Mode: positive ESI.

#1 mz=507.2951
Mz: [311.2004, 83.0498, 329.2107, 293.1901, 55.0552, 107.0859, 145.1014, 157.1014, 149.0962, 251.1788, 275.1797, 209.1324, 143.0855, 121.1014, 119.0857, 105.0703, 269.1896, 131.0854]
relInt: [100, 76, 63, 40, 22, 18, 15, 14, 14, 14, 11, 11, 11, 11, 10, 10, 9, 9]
Likely formula C28H42O8 ([M+H]+, ion C28H43O8+). Likely class: Steroids and steroid derivatives. (p = 0.96). Observed at 3.7 min.
Peaks: 55.0552 C4H7+ | 83.0498 C5H7O+ | 105.0703 C8H9+ | 107.0859 C8H11+ | 119.0857 C9H11+ | 131.0854 C10H11+ | 143.0855 C11H11+ | 145.1014 C11H13+ | 149.0962 C10H13O+ | 157.1014 C12H13+ | 209.1324 C16H17+ | 275.1797 C21H23+ | 311.2004 C21H27O2+

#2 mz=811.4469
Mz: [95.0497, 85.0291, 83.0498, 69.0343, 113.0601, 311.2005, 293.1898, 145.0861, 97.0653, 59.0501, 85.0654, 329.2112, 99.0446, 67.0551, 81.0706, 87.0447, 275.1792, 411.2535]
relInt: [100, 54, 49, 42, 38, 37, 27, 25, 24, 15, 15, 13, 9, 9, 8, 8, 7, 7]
The ion is C42H67O15+. Likely class: Steroids and steroid derivatives. (p = 0.94). Observed at 3.7 min.
Peaks: 59.0501 C3H7O+ | 67.0551 C5H7+ | 69.0343 C4H5O+ | 81.0706 C6H9+ | 83.0498 C5H7O+ | 85.0291 C4H5O2+ | 85.0654 C5H9O+ | 87.0447 C4H7O2+ | 95.0497 C6H7O+ | 97.0653 C6H9O+ | 99.0446 C5H7O2+ | 113.0601 C6H9O2+ | 145.0861 C7H13O3+ | 275.1792 C21H23+ | 293.1898 C21H25O+ | 311.2005 C21H27O2+ | 329.2112 C21H29O3+ | 411.2535 C26H35O4+

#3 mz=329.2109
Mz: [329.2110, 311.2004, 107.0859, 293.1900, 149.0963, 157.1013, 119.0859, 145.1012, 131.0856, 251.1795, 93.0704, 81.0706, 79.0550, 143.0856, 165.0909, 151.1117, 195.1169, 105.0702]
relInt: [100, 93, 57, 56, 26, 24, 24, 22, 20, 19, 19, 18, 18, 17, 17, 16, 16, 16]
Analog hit: Iloprost | CC#CCC(C)C(O)C=CC1C(O)CC2CC(=CCCCC(=O)O)CC21 | [M+H-H2O]+ | delta -14.0157 | -CH2. That gives C21H29O3+. Treat the relationship as a lead only. Possibly an in-source product of scan 1. Observed at 3.7 min.
Peaks: 79.0550 C6H7+ | 81.0706 C6H9+ | 93.0704 C7H9+ | 105.0702 C8H9+ | 107.0859 C8H11+ | 119.0859 C9H11+ | 131.0856 C10H11+ | 143.0856 C11H11+ | 145.1012 C11H13+ | 149.0963 C10H13O+ | 157.1013 C12H13+ | 165.0909 C10H13O2+ | 195.1169 C15H15+ | 251.1795 C19H23+ | 293.1900 C21H25O+ | 311.2004 C21H27O2+ | 329.2110 C21H29O3+ (precursor)

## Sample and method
Species: Marsdenia verrucosa
Acquired on: Q Exactive
Sample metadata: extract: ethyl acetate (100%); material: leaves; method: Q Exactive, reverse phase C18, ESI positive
Data set: sdiv ecometabolomics toydataset
